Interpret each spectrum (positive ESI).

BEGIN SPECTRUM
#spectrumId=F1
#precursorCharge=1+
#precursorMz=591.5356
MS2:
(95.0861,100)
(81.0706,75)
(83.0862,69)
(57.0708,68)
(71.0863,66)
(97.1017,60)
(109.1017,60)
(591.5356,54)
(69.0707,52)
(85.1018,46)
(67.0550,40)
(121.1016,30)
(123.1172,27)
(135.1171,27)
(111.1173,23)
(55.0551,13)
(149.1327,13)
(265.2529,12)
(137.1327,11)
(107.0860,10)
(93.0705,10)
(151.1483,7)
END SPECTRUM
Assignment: Ion formula C38H71O4+; adduct and structure open. Estimated probability 1.00. Retention time: 22.2 min. CE 27.5.
Peak assignments: 55.0551 C4H7+; 57.0708 C4H9+; 67.0550 C5H7+; 69.0707 C5H9+; 71.0863 C5H11+; 81.0706 C6H9+; 83.0862 C6H11+; 85.1018 C6H13+; 93.0705 C7H9+; 95.0861 C7H11+; 97.1017 C7H13+; 107.0860 C8H11+; 109.1017 C8H13+; 111.1173 C8H15+; 137.1327 C10H17+; 151.1483 C11H19+; 591.5356 C38H71O4+ precursor

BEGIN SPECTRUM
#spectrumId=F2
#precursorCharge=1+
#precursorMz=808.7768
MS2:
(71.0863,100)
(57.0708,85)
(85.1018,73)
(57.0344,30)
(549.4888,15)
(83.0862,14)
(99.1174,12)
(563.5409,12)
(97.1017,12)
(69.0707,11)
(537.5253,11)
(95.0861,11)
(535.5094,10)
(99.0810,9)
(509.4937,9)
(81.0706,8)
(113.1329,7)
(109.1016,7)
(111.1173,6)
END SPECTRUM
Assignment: Likely formula C51H98O5 ([M+NH4]+, ion C51H102NO5+). Estimated probability 0.98. Retention time: 22.3 min. CE 27.5.
Peak assignments: 57.0344 C3H5O+; 57.0708 C4H9+; 69.0707 C5H9+; 71.0863 C5H11+; 81.0706 C6H9+; 83.0862 C6H11+; 85.1018 C6H13+; 95.0861 C7H11+; 97.1017 C7H13+; 99.0810 C6H11O+; 99.1174 C7H15+; 109.1016 C8H13+; 111.1173 C8H15+; 113.1329 C8H17+; 509.4937 C33H65O3+; 535.5094 C35H67O3+; 537.5253 C35H69O3+; 563.5409 C37H71O3+

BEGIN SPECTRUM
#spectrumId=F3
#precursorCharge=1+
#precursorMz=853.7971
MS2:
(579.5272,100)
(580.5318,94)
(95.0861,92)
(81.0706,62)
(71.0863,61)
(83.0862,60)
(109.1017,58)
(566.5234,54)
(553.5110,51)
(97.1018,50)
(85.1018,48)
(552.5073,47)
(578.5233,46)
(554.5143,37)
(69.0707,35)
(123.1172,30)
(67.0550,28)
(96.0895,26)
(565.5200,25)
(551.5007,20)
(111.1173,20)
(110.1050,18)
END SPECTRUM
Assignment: Ion formula C52H105N2O6+; adduct and structure open. This ion alone may not settle the call. Estimated probability 0.98. Retention time: 22.3 min. CE 27.5.
Peak assignments: 67.0550 C5H7+; 69.0707 C5H9+; 71.0863 C5H11+; 81.0706 C6H9+; 83.0862 C6H11+; 85.1018 C6H13+; 95.0861 C7H11+; 97.1018 C7H13+; 109.1017 C8H13+; 111.1173 C8H15+; 565.5200 C36H69O4+; 580.5318 C36H70NO4+

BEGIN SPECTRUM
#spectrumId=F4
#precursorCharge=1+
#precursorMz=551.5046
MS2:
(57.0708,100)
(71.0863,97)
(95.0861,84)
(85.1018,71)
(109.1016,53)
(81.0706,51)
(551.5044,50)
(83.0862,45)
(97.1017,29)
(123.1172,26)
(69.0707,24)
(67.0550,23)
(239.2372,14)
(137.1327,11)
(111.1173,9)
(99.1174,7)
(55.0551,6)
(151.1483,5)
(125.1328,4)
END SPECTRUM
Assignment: Ion formula C35H67O4+; adduct and structure open. Class: Glycerolipids. Estimated probability 1.00. Retention time: 22.1 min. CE 27.5.
Peak assignments: 55.0551 C4H7+; 57.0708 C4H9+; 67.0550 C5H7+; 69.0707 C5H9+; 71.0863 C5H11+; 81.0706 C6H9+; 83.0862 C6H11+; 85.1018 C6H13+; 95.0861 C7H11+; 97.1017 C7H13+; 99.1174 C7H15+; 109.1016 C8H13+; 111.1173 C8H15+; 125.1328 C9H17+; 137.1327 C10H17+; 151.1483 C11H19+; 239.2372 C16H31O+; 551.5044 C35H67O4+ precursor

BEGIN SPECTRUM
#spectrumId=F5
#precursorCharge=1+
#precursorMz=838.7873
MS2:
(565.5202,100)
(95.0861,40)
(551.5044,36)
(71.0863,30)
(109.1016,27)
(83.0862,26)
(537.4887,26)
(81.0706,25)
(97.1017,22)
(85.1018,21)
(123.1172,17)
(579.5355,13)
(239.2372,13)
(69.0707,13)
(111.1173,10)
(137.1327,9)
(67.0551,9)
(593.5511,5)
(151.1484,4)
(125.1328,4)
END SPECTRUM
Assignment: triacylglycerol; TG 49:0; C52H100O6; [M+NH4]+. Retention time: 22.2 min. CE 27.5.
Peak assignments: 67.0551 C5H7+; 69.0707 C5H9+; 71.0863 C5H11+; 81.0706 C6H9+; 83.0862 C6H11+; 85.1018 C6H13+; 95.0861 C7H11+; 97.1017 C7H13+; 109.1016 C8H13+; 111.1173 C8H15+; 125.1328 C9H17+; 137.1327 C10H17+; 151.1484 C11H19+; 239.2372 C16H31O+; 537.4887 C34H65O4+; 551.5044 C35H67O4+; 565.5202 C36H69O4+; 579.5355 C37H71O4+; 593.5511 C38H73O4+

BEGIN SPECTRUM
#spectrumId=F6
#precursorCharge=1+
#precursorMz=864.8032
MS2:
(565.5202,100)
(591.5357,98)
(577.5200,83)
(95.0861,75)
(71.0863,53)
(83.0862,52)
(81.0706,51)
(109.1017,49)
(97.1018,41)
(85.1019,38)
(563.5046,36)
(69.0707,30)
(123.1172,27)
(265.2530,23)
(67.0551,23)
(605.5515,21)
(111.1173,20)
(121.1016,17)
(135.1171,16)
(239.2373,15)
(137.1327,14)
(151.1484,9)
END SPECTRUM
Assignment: Lipid: TG 51:1 (C54H102O6, [M+NH4]+). Retention time: 22.4 min. CE 27.5.
Peak assignments: 67.0551 C5H7+; 69.0707 C5H9+; 71.0863 C5H11+; 81.0706 C6H9+; 83.0862 C6H11+; 85.1019 C6H13+; 95.0861 C7H11+; 97.1018 C7H13+; 109.1017 C8H13+; 111.1173 C8H15+; 137.1327 C10H17+; 151.1484 C11H19+; 239.2373 C16H31O+; 265.2530 C18H33O+; 563.5046 C36H67O4+; 565.5202 C36H69O4+; 577.5200 C37H69O4+; 591.5357 C38H71O4+; 605.5515 C39H73O4+

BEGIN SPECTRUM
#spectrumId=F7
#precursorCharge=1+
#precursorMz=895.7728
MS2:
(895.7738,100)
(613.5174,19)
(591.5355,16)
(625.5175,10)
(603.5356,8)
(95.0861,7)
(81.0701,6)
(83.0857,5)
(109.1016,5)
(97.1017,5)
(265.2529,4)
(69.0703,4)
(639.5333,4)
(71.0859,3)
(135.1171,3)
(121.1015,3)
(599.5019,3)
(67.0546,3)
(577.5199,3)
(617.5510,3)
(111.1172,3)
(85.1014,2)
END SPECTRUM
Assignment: Likely formula C56H104O6 ([M+Na]+, ion C56H104NaO6+). Estimated probability 0.94. Retention time: 22.1 min. CE 27.5.
Peak assignments: 67.0546 C5H7+; 69.0703 C5H9+; 71.0859 C5H11+; 81.0701 C6H9+; 83.0857 C6H11+; 85.1014 C6H13+; 95.0861 C7H11+; 97.1017 C7H13+; 109.1016 C8H13+; 111.1172 C8H15+; 265.2529 C18H33O+; 599.5019 C37H68NaO4+; 613.5174 C38H70NaO4+; 617.5510 C38H74NaO4+; 625.5175 C39H70NaO4+; 639.5333 C40H72NaO4+; 895.7738 C56H104NaO6+ precursor

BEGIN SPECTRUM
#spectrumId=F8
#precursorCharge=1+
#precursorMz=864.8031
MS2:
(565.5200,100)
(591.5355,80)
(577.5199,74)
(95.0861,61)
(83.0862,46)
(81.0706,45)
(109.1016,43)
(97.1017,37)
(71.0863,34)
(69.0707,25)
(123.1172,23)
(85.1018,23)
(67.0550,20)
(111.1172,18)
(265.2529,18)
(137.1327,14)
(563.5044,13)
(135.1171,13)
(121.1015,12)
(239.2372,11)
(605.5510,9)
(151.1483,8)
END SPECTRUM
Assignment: triacylglycerol; TG 51:1; C54H102O6; [M+NH4]+. Retention time: 22.0 min. CE 27.5.
Peak assignments: 67.0550 C5H7+; 69.0707 C5H9+; 71.0863 C5H11+; 81.0706 C6H9+; 83.0862 C6H11+; 85.1018 C6H13+; 95.0861 C7H11+; 97.1017 C7H13+; 109.1016 C8H13+; 111.1172 C8H15+; 137.1327 C10H17+; 151.1483 C11H19+; 239.2372 C16H31O+; 563.5044 C36H67O4+; 565.5200 C36H69O4+; 577.5199 C37H69O4+; 591.5355 C38H71O4+

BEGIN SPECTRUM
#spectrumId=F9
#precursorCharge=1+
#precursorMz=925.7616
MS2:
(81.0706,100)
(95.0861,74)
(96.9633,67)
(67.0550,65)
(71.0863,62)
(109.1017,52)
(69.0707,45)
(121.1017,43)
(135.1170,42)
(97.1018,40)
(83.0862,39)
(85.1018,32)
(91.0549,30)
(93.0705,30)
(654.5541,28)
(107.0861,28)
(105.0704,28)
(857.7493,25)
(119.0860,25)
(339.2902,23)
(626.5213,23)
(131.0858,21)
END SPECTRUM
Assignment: Ion formula probably C57H106KO6+. Retention time: 22.5 min. CE 27.5.
Peak assignments: 67.0550 C5H7+; 69.0707 C5H9+; 71.0863 C5H11+; 81.0706 C6H9+; 83.0862 C6H11+; 85.1018 C6H13+; 91.0549 C7H7+; 93.0705 C7H9+; 95.0861 C7H11+; 97.1018 C7H13+; 105.0704 C8H9+; 107.0861 C8H11+; 109.1017 C8H13+; 119.0860 C9H11+; 131.0858 C10H11+; 339.2902 C21H39O3+

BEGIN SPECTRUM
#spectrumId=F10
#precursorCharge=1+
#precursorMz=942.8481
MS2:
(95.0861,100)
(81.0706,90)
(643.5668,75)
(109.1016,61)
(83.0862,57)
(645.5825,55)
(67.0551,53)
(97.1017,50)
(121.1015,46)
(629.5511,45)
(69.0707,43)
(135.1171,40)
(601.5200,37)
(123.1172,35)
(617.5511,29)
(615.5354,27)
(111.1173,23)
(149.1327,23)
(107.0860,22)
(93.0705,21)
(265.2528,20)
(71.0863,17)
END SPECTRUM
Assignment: Level 3: TG 57:4 | C60H108O6 | [M+NH4]+. Retention time: 22.2 min. CE 27.5.
Peak assignments: 67.0551 C5H7+; 69.0707 C5H9+; 71.0863 C5H11+; 81.0706 C6H9+; 83.0862 C6H11+; 93.0705 C7H9+; 95.0861 C7H11+; 97.1017 C7H13+; 107.0860 C8H11+; 109.1016 C8H13+; 111.1173 C8H15+; 601.5200 C39H69O4+; 615.5354 C40H71O4+; 617.5511 C40H73O4+; 629.5511 C41H73O4+; 643.5668 C42H75O4+; 645.5825 C42H77O4+

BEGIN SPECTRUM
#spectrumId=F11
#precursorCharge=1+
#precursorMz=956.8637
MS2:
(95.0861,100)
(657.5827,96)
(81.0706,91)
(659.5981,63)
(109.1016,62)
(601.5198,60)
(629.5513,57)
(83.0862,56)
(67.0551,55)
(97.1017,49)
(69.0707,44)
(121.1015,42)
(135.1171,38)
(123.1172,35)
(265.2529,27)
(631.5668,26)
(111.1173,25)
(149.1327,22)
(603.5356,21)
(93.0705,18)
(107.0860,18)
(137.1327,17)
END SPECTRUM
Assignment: Level 3: TG 58:4 | C61H110O6 | [M+NH4]+. Retention time: 22.4 min. CE 27.5.
Peak assignments: 67.0551 C5H7+; 69.0707 C5H9+; 81.0706 C6H9+; 83.0862 C6H11+; 93.0705 C7H9+; 95.0861 C7H11+; 97.1017 C7H13+; 107.0860 C8H11+; 109.1016 C8H13+; 111.1173 C8H15+; 137.1327 C10H17+; 265.2529 C18H33O+; 601.5198 C39H69O4+; 603.5356 C39H71O4+; 629.5513 C41H73O4+; 631.5668 C41H75O4+; 657.5827 C43H77O4+; 659.5981 C43H79O4+

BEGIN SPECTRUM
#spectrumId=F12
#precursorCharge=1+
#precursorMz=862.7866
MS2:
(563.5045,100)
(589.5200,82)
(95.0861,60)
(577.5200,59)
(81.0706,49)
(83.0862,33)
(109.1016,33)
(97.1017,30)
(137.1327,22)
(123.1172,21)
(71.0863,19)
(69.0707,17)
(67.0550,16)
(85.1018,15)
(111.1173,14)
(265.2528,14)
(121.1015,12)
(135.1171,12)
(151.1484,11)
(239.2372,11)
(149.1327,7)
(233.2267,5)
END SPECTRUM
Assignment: Lipid: TG 51:2 (C54H100O6, [M+NH4]+). Retention time: 22.2 min. CE 27.5.
Peak assignments: 67.0550 C5H7+; 69.0707 C5H9+; 71.0863 C5H11+; 81.0706 C6H9+; 83.0862 C6H11+; 85.1018 C6H13+; 95.0861 C7H11+; 97.1017 C7H13+; 109.1016 C8H13+; 111.1173 C8H15+; 137.1327 C10H17+; 151.1484 C11H19+; 233.2267 C17H29+; 239.2372 C16H31O+; 563.5045 C36H67O4+; 577.5200 C37H69O4+; 589.5200 C38H69O4+

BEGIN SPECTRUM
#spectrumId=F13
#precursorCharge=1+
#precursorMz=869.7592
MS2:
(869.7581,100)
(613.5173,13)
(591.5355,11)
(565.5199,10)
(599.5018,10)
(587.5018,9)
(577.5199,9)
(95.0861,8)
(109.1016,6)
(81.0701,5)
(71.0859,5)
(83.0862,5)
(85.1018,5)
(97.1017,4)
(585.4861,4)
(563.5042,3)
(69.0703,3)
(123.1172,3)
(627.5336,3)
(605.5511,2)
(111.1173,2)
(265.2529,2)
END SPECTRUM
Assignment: Likely formula C54H102O6 ([M+Na]+, ion C54H102NaO6+). Estimated probability 0.93. Retention time: 22.3 min. CE 27.5.
Peak assignments: 69.0703 C5H9+; 71.0859 C5H11+; 81.0701 C6H9+; 83.0862 C6H11+; 85.1018 C6H13+; 95.0861 C7H11+; 97.1017 C7H13+; 109.1016 C8H13+; 111.1173 C8H15+; 585.4861 C36H66NaO4+; 587.5018 C36H68NaO4+; 599.5018 C37H68NaO4+; 613.5173 C38H70NaO4+; 627.5336 C39H72NaO4+; 869.7581 C54H102NaO6+ precursor

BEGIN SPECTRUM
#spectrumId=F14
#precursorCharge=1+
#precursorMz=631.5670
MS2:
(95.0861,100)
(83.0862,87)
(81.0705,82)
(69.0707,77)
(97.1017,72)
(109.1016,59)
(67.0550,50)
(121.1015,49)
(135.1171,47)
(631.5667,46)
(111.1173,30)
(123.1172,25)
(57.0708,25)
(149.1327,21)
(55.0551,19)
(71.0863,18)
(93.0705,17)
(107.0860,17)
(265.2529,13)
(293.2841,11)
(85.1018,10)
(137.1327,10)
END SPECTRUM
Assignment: Ion formula C41H75O4+; adduct and structure open. Estimated probability 0.99. Retention time: 22.5 min. CE 27.5.
Peak assignments: 55.0551 C4H7+; 57.0708 C4H9+; 67.0550 C5H7+; 69.0707 C5H9+; 71.0863 C5H11+; 81.0705 C6H9+; 83.0862 C6H11+; 85.1018 C6H13+; 93.0705 C7H9+; 95.0861 C7H11+; 97.1017 C7H13+; 107.0860 C8H11+; 109.1016 C8H13+; 111.1173 C8H15+; 137.1327 C10H17+; 631.5667 C41H75O4+ precursor

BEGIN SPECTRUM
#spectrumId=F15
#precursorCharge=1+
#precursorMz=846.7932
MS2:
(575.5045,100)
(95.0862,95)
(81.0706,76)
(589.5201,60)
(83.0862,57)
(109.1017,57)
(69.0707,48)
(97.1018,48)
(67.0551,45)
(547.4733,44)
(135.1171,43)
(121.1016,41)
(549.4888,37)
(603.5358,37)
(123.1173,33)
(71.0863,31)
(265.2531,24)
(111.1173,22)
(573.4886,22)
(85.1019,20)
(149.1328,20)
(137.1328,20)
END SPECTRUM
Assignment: Ion formula C54H104NO5+; adduct and structure open. This ion alone may not settle the call. Estimated probability 0.98. Retention time: 22.2 min. CE 27.5.
Peak assignments: 67.0551 C5H7+; 69.0707 C5H9+; 71.0863 C5H11+; 81.0706 C6H9+; 83.0862 C6H11+; 85.1019 C6H13+; 95.0862 C7H11+; 97.1018 C7H13+; 109.1017 C8H13+; 111.1173 C8H15+; 137.1328 C10H17+; 265.2531 C18H33O+; 547.4733 C35H63O4+; 549.4888 C35H65O4+; 575.5045 C37H67O4+; 589.5201 C38H69O4+; 603.5358 C39H71O4+

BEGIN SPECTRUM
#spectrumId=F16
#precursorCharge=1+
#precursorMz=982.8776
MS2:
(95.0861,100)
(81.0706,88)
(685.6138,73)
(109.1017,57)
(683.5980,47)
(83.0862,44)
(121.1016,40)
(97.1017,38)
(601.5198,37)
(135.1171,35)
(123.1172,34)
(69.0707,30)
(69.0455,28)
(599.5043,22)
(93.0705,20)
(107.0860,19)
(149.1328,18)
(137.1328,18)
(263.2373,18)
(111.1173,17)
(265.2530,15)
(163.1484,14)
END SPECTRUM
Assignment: [M+NH4]+ of TG 60:5, C63H112O6 (rule-based lipid annotation). Retention time: 22.4 min. CE 27.5.
Peak assignments: 69.0707 C5H9+; 81.0706 C6H9+; 83.0862 C6H11+; 93.0705 C7H9+; 95.0861 C7H11+; 97.1017 C7H13+; 107.0860 C8H11+; 109.1017 C8H13+; 111.1173 C8H15+; 137.1328 C10H17+; 163.1484 C12H19+; 263.2373 C18H31O+; 265.2530 C18H33O+; 599.5043 C39H67O4+; 601.5198 C39H69O4+; 685.6138 C45H81O4+

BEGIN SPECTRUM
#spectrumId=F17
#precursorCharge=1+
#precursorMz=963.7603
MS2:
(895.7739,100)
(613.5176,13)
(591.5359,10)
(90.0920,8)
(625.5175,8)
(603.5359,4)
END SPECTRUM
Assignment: Unknown. Retention time: 22.2 min. CE 27.5.

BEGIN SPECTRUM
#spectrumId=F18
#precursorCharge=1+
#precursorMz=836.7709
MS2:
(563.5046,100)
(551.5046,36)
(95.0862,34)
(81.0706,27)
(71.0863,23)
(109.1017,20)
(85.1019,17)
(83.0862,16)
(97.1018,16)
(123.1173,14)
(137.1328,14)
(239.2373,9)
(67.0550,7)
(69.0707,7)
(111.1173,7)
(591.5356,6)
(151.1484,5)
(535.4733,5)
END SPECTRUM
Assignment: Level 3: TG 49:1 | C52H98O6 | [M+NH4]+. Only the total of carbons and double bonds is known. Retention time: 22.4 min. CE 27.5.
Peak assignments: 67.0550 C5H7+; 69.0707 C5H9+; 71.0863 C5H11+; 81.0706 C6H9+; 83.0862 C6H11+; 85.1019 C6H13+; 95.0862 C7H11+; 97.1018 C7H13+; 109.1017 C8H13+; 111.1173 C8H15+; 137.1328 C10H17+; 151.1484 C11H19+; 239.2373 C16H31O+; 535.4733 C34H63O4+; 551.5046 C35H67O4+; 563.5046 C36H67O4+; 591.5356 C38H71O4+

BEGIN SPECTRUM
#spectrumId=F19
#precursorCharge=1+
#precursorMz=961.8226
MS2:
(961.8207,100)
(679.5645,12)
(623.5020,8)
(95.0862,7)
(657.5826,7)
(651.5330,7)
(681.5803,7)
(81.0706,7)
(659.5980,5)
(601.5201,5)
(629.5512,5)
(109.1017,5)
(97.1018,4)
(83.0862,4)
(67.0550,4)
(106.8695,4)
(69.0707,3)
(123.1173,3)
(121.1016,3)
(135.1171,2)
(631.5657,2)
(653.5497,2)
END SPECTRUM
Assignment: Ion formula probably C61H110NaO6+. Retention time: 22.4 min. CE 27.5.
Peak assignments: 67.0550 C5H7+; 69.0707 C5H9+; 81.0706 C6H9+; 83.0862 C6H11+; 95.0862 C7H11+; 97.1018 C7H13+; 109.1017 C8H13+; 623.5020 C39H68NaO4+; 631.5657 C39H76NaO4+; 651.5330 C41H72NaO4+; 653.5497 C41H74NaO4+; 679.5645 C43H76NaO4+; 681.5803 C43H78NaO4+; 961.8207 C61H110NaO6+ precursor

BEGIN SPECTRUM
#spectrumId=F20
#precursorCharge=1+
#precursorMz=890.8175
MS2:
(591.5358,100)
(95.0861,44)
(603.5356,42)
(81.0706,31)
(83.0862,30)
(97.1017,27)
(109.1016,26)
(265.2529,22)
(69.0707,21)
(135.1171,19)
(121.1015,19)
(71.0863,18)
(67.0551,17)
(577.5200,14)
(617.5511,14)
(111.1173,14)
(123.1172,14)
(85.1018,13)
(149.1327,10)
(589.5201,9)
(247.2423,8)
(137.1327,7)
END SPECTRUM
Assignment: [M+NH4]+ of TG 53:2, C56H104O6 (rule-based lipid annotation). Retention time: 22.2 min. CE 27.5.
Peak assignments: 67.0551 C5H7+; 69.0707 C5H9+; 71.0863 C5H11+; 81.0706 C6H9+; 83.0862 C6H11+; 85.1018 C6H13+; 95.0861 C7H11+; 97.1017 C7H13+; 109.1016 C8H13+; 111.1173 C8H15+; 137.1327 C10H17+; 247.2423 C18H31+; 265.2529 C18H33O+; 577.5200 C37H69O4+; 589.5201 C38H69O4+; 591.5358 C38H71O4+; 603.5356 C39H71O4+; 617.5511 C40H73O4+

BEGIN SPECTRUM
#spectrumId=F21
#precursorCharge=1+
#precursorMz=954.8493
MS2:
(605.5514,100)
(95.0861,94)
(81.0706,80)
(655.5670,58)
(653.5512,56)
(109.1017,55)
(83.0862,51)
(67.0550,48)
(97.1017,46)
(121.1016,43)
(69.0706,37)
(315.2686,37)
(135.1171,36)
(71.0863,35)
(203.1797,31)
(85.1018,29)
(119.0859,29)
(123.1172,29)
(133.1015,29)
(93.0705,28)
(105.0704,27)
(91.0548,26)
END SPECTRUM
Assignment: [M+NH4]+ of TG 58:5, C61H108O6 (rule-based lipid annotation). Sum composition; the individual chains are not resolved. Retention time: 22.0 min. CE 27.5.
Peak assignments: 67.0550 C5H7+; 69.0706 C5H9+; 71.0863 C5H11+; 81.0706 C6H9+; 83.0862 C6H11+; 85.1018 C6H13+; 91.0548 C7H7+; 93.0705 C7H9+; 95.0861 C7H11+; 97.1017 C7H13+; 105.0704 C8H9+; 109.1017 C8H13+; 119.0859 C9H11+; 133.1015 C10H13+; 203.1797 C15H23+; 605.5514 C39H73O4+; 653.5512 C43H73O4+; 655.5670 C43H75O4+

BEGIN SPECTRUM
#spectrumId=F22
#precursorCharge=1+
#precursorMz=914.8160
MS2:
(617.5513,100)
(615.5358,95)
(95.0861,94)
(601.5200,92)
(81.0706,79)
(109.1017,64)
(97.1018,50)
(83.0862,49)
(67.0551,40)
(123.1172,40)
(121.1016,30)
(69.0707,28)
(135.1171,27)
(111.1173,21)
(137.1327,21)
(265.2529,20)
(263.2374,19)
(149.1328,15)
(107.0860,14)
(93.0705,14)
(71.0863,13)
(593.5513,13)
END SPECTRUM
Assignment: Lipid: TG 55:4 (C58H104O6, [M+NH4]+). Retention time: 22.1 min. CE 27.5.
Peak assignments: 67.0551 C5H7+; 69.0707 C5H9+; 71.0863 C5H11+; 81.0706 C6H9+; 83.0862 C6H11+; 93.0705 C7H9+; 95.0861 C7H11+; 97.1018 C7H13+; 107.0860 C8H11+; 109.1017 C8H13+; 111.1173 C8H15+; 137.1327 C10H17+; 263.2374 C18H31O+; 265.2529 C18H33O+; 593.5513 C38H73O4+; 601.5200 C39H69O4+; 615.5358 C40H71O4+; 617.5513 C40H73O4+

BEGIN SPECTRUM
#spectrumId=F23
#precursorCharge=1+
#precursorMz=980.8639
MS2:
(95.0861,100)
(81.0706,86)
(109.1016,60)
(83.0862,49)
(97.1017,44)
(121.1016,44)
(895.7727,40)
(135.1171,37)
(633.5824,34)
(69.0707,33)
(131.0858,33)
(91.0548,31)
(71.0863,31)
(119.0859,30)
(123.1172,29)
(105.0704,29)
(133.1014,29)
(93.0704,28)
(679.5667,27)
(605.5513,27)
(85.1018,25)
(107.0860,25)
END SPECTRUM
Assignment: Lipid: TG 60:6 (C63H110O6, [M+NH4]+). Retention time: 22.2 min. CE 27.5.
Peak assignments: 69.0707 C5H9+; 71.0863 C5H11+; 81.0706 C6H9+; 83.0862 C6H11+; 85.1018 C6H13+; 91.0548 C7H7+; 93.0704 C7H9+; 95.0861 C7H11+; 97.1017 C7H13+; 105.0704 C8H9+; 107.0860 C8H11+; 109.1016 C8H13+; 119.0859 C9H11+; 131.0858 C10H11+; 133.1014 C10H13+; 605.5513 C39H73O4+; 633.5824 C41H77O4+

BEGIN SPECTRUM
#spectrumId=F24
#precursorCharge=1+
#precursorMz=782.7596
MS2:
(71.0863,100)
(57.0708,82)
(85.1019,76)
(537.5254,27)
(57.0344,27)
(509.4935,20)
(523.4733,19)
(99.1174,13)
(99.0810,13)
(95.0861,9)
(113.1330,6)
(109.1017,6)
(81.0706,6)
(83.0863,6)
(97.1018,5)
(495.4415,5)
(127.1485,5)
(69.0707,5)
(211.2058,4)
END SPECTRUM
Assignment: Likely formula C49H96O5 ([M+NH4]+, ion C49H100NO5+). Estimated probability 0.94. Retention time: 22.4 min. CE 27.5.
Peak assignments: 57.0344 C3H5O+; 57.0708 C4H9+; 69.0707 C5H9+; 71.0863 C5H11+; 81.0706 C6H9+; 83.0863 C6H11+; 85.1019 C6H13+; 95.0861 C7H11+; 97.1018 C7H13+; 99.0810 C6H11O+; 99.1174 C7H15+; 109.1017 C8H13+; 113.1330 C8H17+; 127.1485 C9H19+; 211.2058 C14H27O+; 509.4935 C33H65O3+; 537.5254 C35H69O3+

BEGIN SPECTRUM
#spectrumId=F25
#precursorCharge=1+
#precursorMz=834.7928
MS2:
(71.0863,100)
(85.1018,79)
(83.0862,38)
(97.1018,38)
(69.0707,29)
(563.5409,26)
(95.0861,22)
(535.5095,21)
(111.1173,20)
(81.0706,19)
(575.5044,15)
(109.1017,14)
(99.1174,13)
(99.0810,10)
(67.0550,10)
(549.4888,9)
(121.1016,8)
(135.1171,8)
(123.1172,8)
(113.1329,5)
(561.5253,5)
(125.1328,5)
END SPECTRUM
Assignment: Likely formula C53H100O5 ([M+NH4]+, ion C53H104NO5+). Estimated probability 0.98. Retention time: 22.1 min. CE 27.5.
Peak assignments: 67.0550 C5H7+; 69.0707 C5H9+; 71.0863 C5H11+; 81.0706 C6H9+; 83.0862 C6H11+; 85.1018 C6H13+; 95.0861 C7H11+; 97.1018 C7H13+; 99.0810 C6H11O+; 99.1174 C7H15+; 109.1017 C8H13+; 111.1173 C8H15+; 113.1329 C8H17+; 125.1328 C9H17+; 535.5095 C35H67O3+; 549.4888 C35H65O4+; 561.5253 C37H69O3+; 563.5409 C37H71O3+

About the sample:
Species: Homo sapiens
Acquired on: Thermo Q Exactive Orbitrap
Clinical group: healthy
Extract: hexane phase (neutral lipids)
Material: adipose tissue
Sample: chromatography: Reversed phase; Thermo Accucore C18 (150 x 2.1mm,2.6um); extraction phase: HEX; sample source: Gluteal WAT
Study: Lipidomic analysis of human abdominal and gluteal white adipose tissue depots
